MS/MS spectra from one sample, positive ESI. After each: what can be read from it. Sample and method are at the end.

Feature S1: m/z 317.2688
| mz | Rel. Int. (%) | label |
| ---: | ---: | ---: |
| 55.055 | 33.7 | C4H7+ |
| 57.070 | 27.1 | C4H9+ |
| 69.070 | 76.4 | C5H9+ |
| 81.070 | 47.3 | C6H9+ |
| 83.086 | 100.0 | C6H11+ |
| 95.086 | 55.6 | C7H11+ |
| 97.101 | 94.9 | C7H13+ |
| 109.102 | 32.8 | C8H13+ |
| 111.117 | 44.9 | C8H15+ |
| 133.101 | 35.5 | C10H13+ |
| 161.133 | 28.6 | C12H17+ |
| 165.127 | 28.7 | C11H17O+ |
| 245.227 | 67.7 | C18H29+ loss of H8O4 |
| 263.238 | 66.5 | C18H31O+ loss of 3 H2O |
Annotation: Likely formula C18H36O4 ([M+H]+, ion C18H37O4+). Likely class: Fatty Acyls. Confidence 0.98. Elutes at 11.0 min.

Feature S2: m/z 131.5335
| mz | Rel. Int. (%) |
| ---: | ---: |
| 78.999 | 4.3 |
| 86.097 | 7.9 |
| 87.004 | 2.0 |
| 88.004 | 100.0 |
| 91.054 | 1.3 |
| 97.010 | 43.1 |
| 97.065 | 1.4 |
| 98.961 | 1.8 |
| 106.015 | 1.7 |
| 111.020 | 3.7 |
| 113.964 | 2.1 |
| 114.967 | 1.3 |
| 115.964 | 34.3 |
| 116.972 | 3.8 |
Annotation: No annotation. Elutes at 11.0 min.

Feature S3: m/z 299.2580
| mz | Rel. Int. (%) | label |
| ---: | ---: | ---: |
| 55.055 | 36.1 | C4H7+ |
| 57.070 | 36.3 | C4H9+ |
| 69.070 | 98.8 | C5H9+ |
| 81.070 | 57.1 | C6H9+ |
| 83.086 | 100.0 | C6H11+ |
| 95.086 | 56.7 | C7H11+ |
| 97.101 | 99.2 | C7H13+ |
| 109.101 | 34.4 | C8H13+ |
| 111.117 | 49.6 | C8H15+ |
| 121.101 | 26.6 | C9H13+ |
| 133.101 | 37.8 | C10H13+ |
| 147.117 | 30.4 | C11H15+ |
| 245.227 | 54.2 | C18H29+ loss of 3 H2O |
| 263.237 | 50.6 | C18H31O+ loss of 2 H2O |
Annotation: Ion formula C18H35O3+; adduct and structure open. Confidence 1.00. Elutes at 11.0 min.

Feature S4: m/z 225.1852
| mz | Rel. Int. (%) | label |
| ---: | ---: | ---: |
| 67.055 | 23.8 | C5H7+ |
| 69.070 | 43.9 | C5H9+ |
| 81.070 | 40.1 | C6H9+ |
| 83.086 | 39.1 | C6H11+ |
| 95.086 | 49.0 | C7H11+ |
| 97.101 | 40.1 | C7H13+ |
| 107.086 | 28.4 | C8H11+ |
| 109.101 | 50.7 | C8H13+ |
| 119.086 | 27.1 | C9H11+ |
| 133.101 | 45.5 |  |
| 147.117 | 37.7 | C11H15+ loss of C3H10O2 |
| 165.164 | 24.0 | C12H21+ loss of C2H4O2 |
| 189.164 | 100.0 | C14H21+ loss of 2 H2O |
| 207.175 | 57.8 | C14H23O+ loss of H2O |
Annotation: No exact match. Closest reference: 12-Hydroxy lauric acid, O=C(O)CCCCCCCCCCCO ([M+H-H2O]+ 199.1693), shifted by +26.0157 (+C2H2). Ion formula C14H25O2+. Probably C2H2 more (two carbons and a double bond); the site is not known. The scaffold is a hypothesis. Elutes at 11.0 min.

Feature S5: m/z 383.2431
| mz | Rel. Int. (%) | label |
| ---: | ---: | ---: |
| 67.055 | 7.2 | C5H7+ |
| 81.070 | 11.0 | C6H9+ |
| 109.101 | 12.3 | C8H13+ |
| 111.044 | 16.7 | C6H7O2+ |
| 137.060 | 100.0 | C8H9O2+ |
| 147.117 | 10.0 | C11H15+ |
| 161.097 | 8.6 | C11H13O+ |
| 175.112 | 8.0 | C12H15O+ |
| 203.180 | 14.8 | C15H23+ |
| 231.175 | 16.7 | C16H23O+ |
| 249.185 | 14.4 | C16H25O2+ |
| 277.180 | 96.3 | C17H25O3+ |
| 295.191 | 30.5 | C17H27O4+ loss of C4H8O2 |
| 383.242 | 16.3 | precursor |
Annotation: Ion formula C21H35O6+; adduct and structure open. Confidence 0.90. Elutes at 10.9 min.

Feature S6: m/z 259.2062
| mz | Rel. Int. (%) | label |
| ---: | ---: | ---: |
| 105.070 | 26.9 | C8H9+ |
| 117.070 | 22.7 | C9H9+ |
| 119.086 | 28.4 | C9H11+ |
| 131.086 | 24.5 | C10H11+ |
| 133.101 | 42.4 | C10H13+ |
| 145.101 | 26.0 | C11H13+ |
| 147.117 | 36.9 | C11H15+ |
| 159.117 | 62.2 | C12H15+ |
| 171.117 | 20.6 | C13H15+ loss of C5H12O |
| 173.133 | 49.4 | C13H17+ loss of C5H10O |
| 185.133 | 24.5 | C14H17+ loss of C4H10O |
| 199.148 | 20.0 | C15H19+ loss of C3H8O |
| 241.195 | 32.4 | C18H25+ loss of H2O |
| 259.206 | 100.0 | precursor |
Annotation: Ion formula C18H27O+; adduct and structure open. Confidence 1.00. Elutes at 10.9 min.

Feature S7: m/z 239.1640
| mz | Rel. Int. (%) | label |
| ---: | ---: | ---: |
| 67.055 | 16.9 | C5H7+ |
| 69.070 | 26.3 | C5H9+ |
| 81.070 | 48.1 | C6H9+ |
| 93.070 | 32.6 | C7H9+ |
| 95.086 | 59.8 | C7H11+ |
| 111.044 | 39.5 | C6H7O2+ |
| 119.086 | 33.5 | C9H11+ |
| 121.101 | 29.9 | C9H13+ |
| 129.055 | 58.1 | C6H9O3+ |
| 133.101 | 22.2 | C10H13+ |
| 161.133 | 100.0 | C12H17+ loss of C2H6O3 |
| 179.143 | 22.2 | C12H19O+ loss of C2H4O2 |
| 221.154 | 37.2 | C14H21O2+ loss of H2O |
| 239.163 | 22.0 | precursor |
Annotation: Ion formula C14H23O3+; adduct and structure open. Confidence 1.00. Elutes at 11.1 min.

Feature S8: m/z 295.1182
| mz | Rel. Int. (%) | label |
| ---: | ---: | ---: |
| 57.071 | 7.9 | C4H9+ |
| 67.055 | 12.1 | C5H7+ |
| 81.070 | 15.5 | C6H9+ |
| 83.086 | 7.2 | C6H11+ |
| 85.029 | 15.6 | C4H5O2+ |
| 93.070 | 6.4 | C7H9+ |
| 95.086 | 14.9 | C7H11+ |
| 97.029 | 7.5 | C5H5O2+ |
| 107.086 | 8.7 | C8H11+ |
| 109.101 | 12.6 | C8H13+ |
| 121.101 | 7.8 | C9H13+ |
| 133.065 | 100.0 | C9H9O+ |
| 221.118 | 15.4 | C13H17O3+ loss of C2H2O3 |
| 277.217 | 14.8 |  |
Annotation: Ion formula C15H19O6+; adduct and structure open. Confidence 0.99. Elutes at 11.2 min.

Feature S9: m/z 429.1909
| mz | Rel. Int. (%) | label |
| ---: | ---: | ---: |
| 57.034 | 2.7 |  |
| 69.034 | 22.3 | C4H5O+ |
| 83.049 | 4.8 | C5H7O+ |
| 85.029 | 4.1 | C4H5O2+ |
| 93.070 | 2.0 |  |
| 105.070 | 2.7 |  |
| 107.086 | 6.4 | C8H11+ |
| 111.044 | 5.4 | C6H7O2+ |
| 119.086 | 100.0 | C9H11+ |
| 129.055 | 7.5 | C6H9O3+ |
| 133.065 | 22.3 | C9H9O+ |
| 135.080 | 10.5 | C9H11O+ |
| 147.065 | 12.0 | C6H11O4+ |
| 149.060 | 4.9 | C9H9O2+ |
Annotation: Ion formula C24H29O7+; adduct and structure open. Confidence 0.94. Elutes at 10.9 min.

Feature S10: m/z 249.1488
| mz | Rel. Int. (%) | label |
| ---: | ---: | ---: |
| 79.054 | 7.9 | C6H7+ |
| 81.070 | 11.4 | C6H9+ |
| 107.086 | 15.5 | C8H11+ |
| 109.065 | 6.2 | C7H9O+ |
| 111.044 | 7.7 | C6H7O2+ |
| 119.086 | 4.6 | C9H11+ |
| 135.081 | 4.7 | C9H11O+ |
| 137.060 | 100.0 | C8H9O2+ |
| 161.097 | 6.2 | C11H13O+ loss of C4H8O2 |
| 175.148 | 4.8 | C13H19+ loss of C2H2O3 |
| 185.132 | 7.0 | C14H17+ loss of CH2O2 + H2O |
| 203.143 | 7.3 | C14H19O+ loss of CH2O2 |
| 213.127 | 4.7 | C15H17O+ loss of 2 H2O |
| 249.149 | 9.2 | precursor |
Annotation: Ion formula C15H21O3+; adduct and structure open. Confidence 1.00. Elutes at 10.7 min.

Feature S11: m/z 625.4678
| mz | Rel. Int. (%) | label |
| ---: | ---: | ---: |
| 67.055 | 24.6 | C5H7+ |
| 81.070 | 33.3 | C6H9+ |
| 93.070 | 31.3 | C7H9+ |
| 95.086 | 90.8 | C7H11+ |
| 107.086 | 28.2 | C8H11+ |
| 109.101 | 28.9 | C8H13+ |
| 113.096 | 31.6 | C7H13O+ |
| 121.101 | 38.1 | C9H13+ |
| 135.117 | 32.4 | C10H15+ |
| 139.112 | 16.5 | C9H15O+ |
| 149.133 | 20.8 | C11H17+ |
| 259.206 | 20.9 | C18H27O+ |
| 277.217 | 100.0 | C18H29O2+ |
| 295.227 | 18.4 | C18H31O3+ |
Annotation: Ion formula C36H65O8+; adduct and structure open. Confidence 1.00. Elutes at 10.9 min.

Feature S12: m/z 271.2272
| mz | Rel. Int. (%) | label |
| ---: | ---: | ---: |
| 57.070 | 100.0 | C4H9+ |
| 69.070 | 50.7 | C5H9+ |
| 81.070 | 51.8 | C6H9+ |
| 83.086 | 42.4 | C6H11+ |
| 85.101 | 60.6 | C6H13+ |
| 95.086 | 71.3 | C7H11+ |
| 97.101 | 48.1 | C7H13+ |
| 109.101 | 56.3 | C8H13+ |
| 111.117 | 28.4 | C8H15+ |
| 113.096 | 48.4 | C7H13O+ |
| 127.112 | 54.4 | C8H15O+ |
| 217.195 | 52.1 | C16H25+ loss of 3 H2O |
| 235.206 | 30.4 | C16H27O+ loss of 2 H2O |
| 271.227 | 48.5 | precursor |
Annotation: Level 3: related to FA 18:2;O, with -C2H2 (-26.0157 Da). Likely C16H30O3, observed as [M+H]+. The formula is firmer than the structure. Elutes at 10.8 min.

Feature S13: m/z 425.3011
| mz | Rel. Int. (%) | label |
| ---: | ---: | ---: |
| 67.055 | 5.3 | C5H7+ |
| 81.070 | 8.4 | C6H9+ |
| 83.061 | 16.7 | C4H7N2+ |
| 84.045 | 32.2 | C4H6NO+ |
| 95.086 | 7.8 | C7H11+ |
| 101.071 | 13.6 | C4H9N2O+ |
| 102.055 | 7.3 | C4H8NO2+ |
| 109.101 | 5.7 | C8H13+ |
| 121.101 | 5.4 | C9H13+ |
| 129.066 | 58.6 | C5H9N2O2+ |
| 130.050 | 100.0 | C5H8NO3+ |
| 135.117 | 6.1 | C10H15+ |
| 147.077 | 54.1 | C5H11N2O3+ |
| 261.222 | 12.6 | C18H29O+ |
Annotation: Likely formula C23H40N2O5 ([M+H]+, ion C23H41N2O5+). Likely class: Carboxylic acids and derivatives. Confidence 0.90. Elutes at 10.6 min.

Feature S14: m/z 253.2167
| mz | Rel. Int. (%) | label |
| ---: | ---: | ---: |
| 55.055 | 30.9 | C4H7+ |
| 57.070 | 62.5 | C4H9+ |
| 67.055 | 28.1 | C5H7+ |
| 69.070 | 100.0 | C5H9+ |
| 81.070 | 69.3 | C6H9+ |
| 83.086 | 69.8 | C6H11+ |
| 95.086 | 66.7 | C7H11+ |
| 97.101 | 59.2 | C7H13+ |
| 109.101 | 49.3 | C8H13+ |
| 111.117 | 31.5 | C8H15+ |
| 133.101 | 41.6 | C10H13+ |
| 147.117 | 30.7 |  |
| 217.195 | 49.0 | C16H25+ loss of 2 H2O |
| 235.206 | 33.7 | C16H27O+ loss of H2O |
Annotation: Ion formula C16H29O2+; adduct and structure open. Likely class: Fatty Acyls. Confidence 1.00. Elutes at 10.8 min.

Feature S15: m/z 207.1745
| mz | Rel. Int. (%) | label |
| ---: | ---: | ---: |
| 57.070 | 26.0 | C4H9+ |
| 67.055 | 19.2 | C5H7+ |
| 81.070 | 26.6 | C6H9+ |
| 85.065 | 25.7 | C5H9O+ |
| 95.086 | 24.8 | C7H11+ |
| 107.086 | 58.5 | C8H11+ |
| 109.101 | 25.6 | C8H13+ loss of C6H10O |
| 115.964 | 23.0 |  |
| 119.086 | 25.4 | C9H11+ loss of C5H12O |
| 123.117 | 17.9 | C9H15+ loss of C5H8O |
| 133.101 | 38.8 | C10H13+ loss of C4H10O |
| 147.117 | 20.4 | C11H15+ loss of C3H8O |
| 189.164 | 94.1 | C14H21+ loss of H2O |
| 207.175 | 100.0 | precursor |
Annotation: Formula only (level 4): ion C14H23O+; adduct uncertain. Elutes at 11.1 min.

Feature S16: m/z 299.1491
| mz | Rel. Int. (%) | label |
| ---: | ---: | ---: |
| 57.034 | 6.5 | C3H5O+ |
| 61.029 | 6.3 | C2H5O2+ |
| 69.034 | 92.6 | C4H5O+ |
| 83.049 | 28.9 | C5H7O+ |
| 85.029 | 22.0 | C4H5O2+ |
| 87.044 | 8.1 | C4H7O2+ |
| 99.044 | 6.8 | C5H7O2+ |
| 103.039 | 7.8 | C4H7O3+ |
| 107.086 | 48.5 | C8H11+ |
| 111.044 | 27.0 | C6H7O2+ |
| 129.055 | 46.9 | C6H9O3+ |
| 135.081 | 100.0 | C9H11O+ |
| 147.065 | 24.7 | C6H11O4+ |
| 165.076 | 14.6 | C6H13O5+ |
Annotation: Likely formula C15H22O6 ([M+H]+, ion C15H23O6+). Confidence 0.98. Elutes at 11.2 min.
Chance of each structure for C15H22O6 [M+H]+: Cc1ccc(C2OCC(O)C(C(O)C(O)CO)O2)cc1C: 14% | Cc1ccc(C2OC(CO)C(O)C(C(O)CO)O2)cc1C: 11% | Cc1ccc(C2OCC(O)C(C(O)C(O)CO)O2)c(C)c1: 5% | not listed: 70%

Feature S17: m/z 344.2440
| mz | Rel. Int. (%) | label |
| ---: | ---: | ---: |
| 70.066 | 28.3 |  |
| 72.081 | 8.1 |  |
| 74.097 | 8.3 |  |
| 86.097 | 12.0 |  |
| 107.086 | 8.1 | C8H11+ |
| 116.071 | 7.4 |  |
| 123.080 | 5.9 | C8H11O+ |
| 128.985 | 5.0 |  |
| 137.060 | 15.6 | C8H9O2+ |
| 249.149 | 37.6 | C15H21O3+ loss of C3H13NO2 |
| 267.160 | 100.0 | C15H23O4+ loss of C3H11NO |
| 267.187 | 10.4 |  |
| 295.796 | 5.4 |  |
| 303.957 | 5.2 |  |
Annotation: Ion formula C18H34NO5+; adduct and structure open. Confidence 0.93. Elutes at 10.7 min.

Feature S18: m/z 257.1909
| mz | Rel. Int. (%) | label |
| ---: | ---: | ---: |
| 67.055 | 14.2 | C5H7+ |
| 81.070 | 8.6 | C6H9+ |
| 109.101 | 9.6 | C8H13+ |
| 117.069 | 10.4 | C9H9+ |
| 131.086 | 16.4 | C10H11+ |
| 143.086 | 13.8 | C11H11+ |
| 145.102 | 51.5 | C11H13+ |
| 159.117 | 43.5 | C12H15+ loss of C6H10O |
| 171.117 | 16.4 | C13H15+ loss of C5H10O |
| 183.118 | 20.6 | C14H15+ loss of C4H10O |
| 185.133 | 36.0 | C14H17+ loss of C4H8O |
| 197.133 | 14.7 | C15H17+ loss of C3H8O |
| 239.180 | 25.3 | C18H23+ loss of H2O |
| 257.190 | 100.0 | precursor |
Annotation: Ion formula C18H25O+; adduct and structure open. Confidence 1.00. Elutes at 10.8 min.

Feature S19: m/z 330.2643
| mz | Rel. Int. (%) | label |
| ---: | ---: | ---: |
| 67.055 | 31.4 | C5H7+ |
| 79.054 | 18.0 | C6H7+ |
| 81.070 | 38.8 | C6H9+ |
| 93.070 | 35.8 | C7H9+ |
| 95.086 | 86.1 | C7H11+ |
| 107.086 | 33.0 | C8H11+ |
| 109.101 | 31.9 | C8H13+ |
| 113.096 | 27.2 | C7H13O+ |
| 121.101 | 43.2 | C9H13+ |
| 135.117 | 36.6 | C10H15+ |
| 147.117 | 17.4 | C11H15+ |
| 149.133 | 24.0 | C11H17+ |
| 259.206 | 18.4 | C18H27O+ loss of H9NO3 |
| 277.216 | 100.0 | C18H29O2+ loss of 2 H2O + NH3 |
Annotation: Likely formula C18H32O4 ([M+NH4]+, ion C18H36NO4+). Likely class: Fatty Acyls. Confidence 0.93. Elutes at 10.9 min.

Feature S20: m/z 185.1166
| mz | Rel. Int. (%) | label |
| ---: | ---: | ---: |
| 69.070 | 24.6 | C5H9+ |
| 71.050 | 66.4 | C4H7O+ |
| 79.055 | 30.2 | C6H7+ |
| 81.070 | 35.5 | C6H9+ |
| 93.070 | 46.5 | C7H9+ loss of C3H8O3 |
| 95.086 | 17.1 | C7H11+ loss of C3H6O3 |
| 97.101 | 14.0 | C7H13+ loss of C3H4O3 |
| 107.086 | 32.9 | C8H11+ loss of C2H6O3 |
| 121.101 | 61.0 | C9H13+ loss of CH2O2 + H2O |
| 125.096 | 23.4 | C8H13O+ loss of C2H4O2 |
| 131.086 | 16.4 | C10H11+ loss of 3 H2O |
| 139.112 | 100.0 | C9H15O+ loss of CH2O2 |
| 149.096 | 37.1 | C10H13O+ loss of 2 H2O |
| 185.117 | 42.9 | precursor |
Annotation: Ion formula C10H17O3+; adduct and structure open. Confidence 1.00. Elutes at 10.9 min.

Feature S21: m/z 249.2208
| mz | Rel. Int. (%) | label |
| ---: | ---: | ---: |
| 67.055 | 42.9 | C5H7+ |
| 81.070 | 48.6 | C6H9+ |
| 93.070 | 36.8 | C7H9+ |
| 95.086 | 65.0 | C7H11+ |
| 107.086 | 19.0 | C8H11+ |
| 109.101 | 51.1 | C8H13+ |
| 121.101 | 32.9 | C9H13+ |
| 123.117 | 19.5 | C9H15+ |
| 133.101 | 20.0 | C10H13+ |
| 135.117 | 26.0 | C10H15+ |
| 149.133 | 23.6 | C11H17+ |
| 161.133 | 21.9 | C12H17+ loss of C5H12O |
| 231.211 | 35.2 | C17H27+ loss of H2O |
| 249.221 | 100.0 | precursor |
Annotation: Ion formula C17H29O+; adduct and structure open. Confidence 1.00. Elutes at 10.9 min.

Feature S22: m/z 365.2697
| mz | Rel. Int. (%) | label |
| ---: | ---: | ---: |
| 57.070 | 77.3 | C4H9+ |
| 69.070 | 23.1 | C5H9+ |
| 85.065 | 65.9 | C5H9O+ |
| 107.085 | 59.1 | C8H11+ |
| 135.117 | 52.6 | C10H15+ |
| 149.133 | 30.3 | C11H17+ |
| 165.128 | 35.2 | C11H17O+ |
| 167.143 | 76.8 | C11H19O+ |
| 217.143 | 27.2 | C11H21O4+ |
| 245.191 | 44.8 | C17H25O+ |
| 263.200 | 59.0 | C17H27O2+ |
| 319.265 | 28.1 |  |
| 329.248 | 48.7 | C22H33O2+ loss of 2 H2O |
| 347.259 | 100.0 | C22H35O3+ loss of H2O |
Annotation: Ion formula C22H37O4+; adduct and structure open. Confidence 0.92. Elutes at 10.9 min.

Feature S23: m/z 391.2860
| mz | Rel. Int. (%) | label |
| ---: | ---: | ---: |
| 57.070 | 14.7 | C4H9+ |
| 71.086 | 15.0 | C5H11+ |
| 81.070 | 13.1 | C6H9+ |
| 105.070 | 17.6 | C8H9+ |
| 107.085 | 11.3 | C8H11+ |
| 133.101 | 19.5 | C10H13+ |
| 149.024 | 100.0 | C8H5O3+ |
| 159.117 | 42.8 | C12H15+ |
| 167.034 | 10.8 | C8H7O4+ |
| 173.133 | 13.8 | C13H17+ |
| 213.164 | 10.9 | C16H21+ |
| 337.252 | 23.9 | C24H33O+ loss of 3 H2O |
| 355.264 | 92.1 | C24H35O2+ loss of 2 H2O |
| 373.275 | 53.5 | C24H37O3+ loss of H2O |
Annotation: Ion formula C24H39O4+; adduct and structure open. Likely class: Steroids and steroid derivatives. Confidence 1.00. Elutes at 10.9 min.

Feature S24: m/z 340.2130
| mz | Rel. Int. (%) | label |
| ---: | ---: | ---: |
| 55.055 | 7.6 | C4H7+ |
| 57.070 | 24.5 | C4H9+ |
| 67.055 | 4.2 | C5H7+ |
| 70.065 | 7.0 |  |
| 81.070 | 6.2 | C6H9+ |
| 107.050 | 4.8 | C7H7O+ |
| 121.101 | 6.8 | C9H13+ |
| 149.024 | 100.0 | C8H5O3+ |
| 213.078 | 5.4 |  |
| 276.205 | 8.2 |  |
| 277.144 | 19.2 | C16H21O4+ loss of C2H9NO |
Annotation: Likely formula C18H26O5 ([M+NH4]+, ion C18H30NO5+). Likely class: Benzene and substituted derivatives. Confidence 0.94. Elutes at 10.8 min.

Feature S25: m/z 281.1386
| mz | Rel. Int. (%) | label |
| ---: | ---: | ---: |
| 57.034 | 10.3 | C3H5O+ |
| 61.029 | 9.4 | C2H5O2+ |
| 69.034 | 37.2 | C4H5O+ |
| 81.034 | 4.6 | C5H5O+ |
| 83.049 | 10.8 | C5H7O+ |
| 85.029 | 10.8 | C4H5O2+ |
| 91.039 | 6.3 | C3H7O3+ |
| 99.044 | 3.0 |  |
| 107.086 | 46.8 | C8H11+ |
| 111.044 | 8.8 | C6H7O2+ |
| 119.086 | 6.7 | C9H11+ |
| 129.055 | 7.7 | C6H9O3+ |
| 135.081 | 100.0 | C9H11O+ |
| 147.065 | 7.1 | C6H11O4+ |
Annotation: Ion formula C15H21O5+; adduct and structure open. Confidence 1.00. Elutes at 11.2 min.
Chance of each structure for C15H22O6 [M+H-H2O]+: Cc1ccc(C2OC(CO)C(O)C(C(O)CO)O2)cc1C: 27% | Cc1ccc(C2OCC(O)C(C(O)C(O)CO)O2)cc1C: 9% | Cc1ccc(C2OCC(O)C(C(O)C(O)CO)O2)c(C)c1: 7% | not listed: 57%

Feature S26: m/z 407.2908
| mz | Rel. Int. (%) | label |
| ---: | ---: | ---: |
| 81.070 | 6.4 | C6H9+ |
| 83.061 | 17.2 | C4H7N2+ |
| 84.045 | 33.9 | C4H6NO+ |
| 93.070 | 5.2 | C7H9+ |
| 95.086 | 6.0 | C7H11+ |
| 101.071 | 6.5 | C4H9N2O+ |
| 102.055 | 6.1 | C4H8NO2+ |
| 107.086 | 4.9 | C8H11+ |
| 109.101 | 4.8 | C8H13+ |
| 129.066 | 59.5 | C5H9N2O2+ |
| 130.050 | 100.0 | C5H8NO3+ |
| 135.117 | 7.3 | C10H15+ |
| 147.077 | 45.9 | C5H11N2O3+ |
| 261.222 | 13.0 | C18H29O+ |
Annotation: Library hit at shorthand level: FA 18:3 amide of glutamine | C23H38N2O4 | [M+H]+. Compound class: N-acyl amide. Elutes at 10.6 min.

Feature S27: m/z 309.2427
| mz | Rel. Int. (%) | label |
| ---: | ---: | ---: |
| 67.055 | 36.7 | C5H7+ |
| 71.086 | 55.1 | C5H11+ |
| 81.070 | 32.4 | C6H9+ |
| 85.101 | 33.7 | C6H13+ |
| 93.070 | 37.7 | C7H9+ |
| 95.086 | 31.8 | C7H11+ |
| 97.101 | 28.6 | C7H13+ |
| 99.081 | 43.0 | C6H11O+ |
| 107.086 | 36.2 | C8H11+ |
| 109.101 | 30.0 | C8H13+ |
| 113.096 | 28.9 | C7H13O+ |
| 121.101 | 35.6 | C9H13+ |
| 165.128 | 31.8 | C11H17O+ |
| 277.217 | 100.0 | C18H29O2+ loss of CH4O |
Annotation: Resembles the [M+H]+ spectrum of FA 18:3;O (m/z 295.2268); the precursor differs by +CH2. So [M+H]+ of C19H32O3. Likely change: one more CH2 (methylated form or homolog). Treat the relationship as a lead only. Elutes at 10.7 min.

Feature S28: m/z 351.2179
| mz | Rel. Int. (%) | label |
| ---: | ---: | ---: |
| 81.070 | 8.4 | C6H9+ |
| 111.044 | 14.8 | C6H7O2+ |
| 121.101 | 5.9 | C9H13+ |
| 137.060 | 100.0 | C8H9O2+ |
| 147.117 | 6.4 | C11H15+ |
| 149.096 | 6.2 | C10H13O+ |
| 161.096 | 6.0 | C11H13O+ |
| 175.112 | 6.2 | C12H15O+ |
| 203.179 | 8.9 | C15H23+ |
| 231.174 | 11.5 | C16H23O+ |
| 249.186 | 10.6 | C16H25O2+ |
| 277.180 | 43.6 | C17H25O3+ loss of C3H6O2 |
| 295.190 | 11.5 | C17H27O4+ loss of C3H4O |
| 351.218 | 17.0 | precursor |
Annotation: Ion formula C20H31O5+; adduct and structure open. Confidence 0.99. Elutes at 11.0 min.

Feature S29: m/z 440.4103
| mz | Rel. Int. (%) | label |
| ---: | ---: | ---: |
| 57.070 | 4.3 | C4H9+ |
| 62.061 | 18.4 | C2H8NO+ |
| 70.066 | 2.5 |  |
| 81.070 | 4.0 | C6H9+ |
| 83.086 | 3.3 |  |
| 84.081 | 4.9 | C5H10N+ |
| 85.065 | 8.4 | C5H9O+ |
| 102.091 | 22.3 | C5H12NO+ |
| 123.117 | 6.0 | C9H15+ |
| 283.264 | 61.0 | C18H35O2+ |
| 300.291 | 9.7 | C18H38NO2+ |
| 340.322 | 85.6 | C21H42NO2+ |
| 384.345 | 2.4 |  |
| 440.410 | 100.0 | precursor |
Annotation: Likely formula C27H53NO3 ([M+H]+, ion C27H54NO3+). Likely class: Fatty Acyls. Confidence 0.98. Elutes at 11.1 min.
Chance of each structure for C27H53NO3 [M+H]+: CCCCCCCCCCCCCCCC(=O)OCCN1C(C)(C)CC(O)CC1(C)C (in silico): 20% | not listed: 80%

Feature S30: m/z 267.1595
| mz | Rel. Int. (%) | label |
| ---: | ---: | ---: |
| 81.070 | 7.4 | C6H9+ |
| 107.086 | 15.1 | C8H11+ |
| 109.065 | 5.1 | C7H9O+ |
| 111.044 | 10.7 | C6H7O2+ |
| 119.085 | 4.3 | C9H11+ |
| 137.060 | 100.0 | C8H9O2+ |
| 175.148 | 6.1 | C13H19+ loss of C2H4O4 |
| 185.133 | 7.5 | C14H17+ loss of CH6O4 |
| 203.143 | 10.5 | C14H19O+ loss of CH2O2 + H2O |
| 213.128 | 8.8 | C15H17O+ loss of 3 H2O |
| 221.154 | 6.3 | C14H21O2+ loss of CH2O2 |
| 231.139 | 4.5 | C15H19O2+ loss of 2 H2O |
| 249.149 | 34.5 | C15H21O3+ loss of H2O |
| 267.159 | 32.1 | precursor |
Annotation: Ion formula C15H23O4+; adduct and structure open. Confidence 1.00. Elutes at 10.7 min.

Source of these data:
Source given for the study: 818|Bacteroides thetaiotaomicron
Acquired on: Q Exactive
Study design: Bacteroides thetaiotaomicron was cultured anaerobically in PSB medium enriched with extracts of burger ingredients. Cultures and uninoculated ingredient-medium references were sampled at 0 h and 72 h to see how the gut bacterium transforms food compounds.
This injection: time: 72 h; method: C18 reverse phase, positive mode, Q Exactive; treatment: Lettuce extract; extract: C18 SPE, methanol-water (1:1); medium: PSB
Title: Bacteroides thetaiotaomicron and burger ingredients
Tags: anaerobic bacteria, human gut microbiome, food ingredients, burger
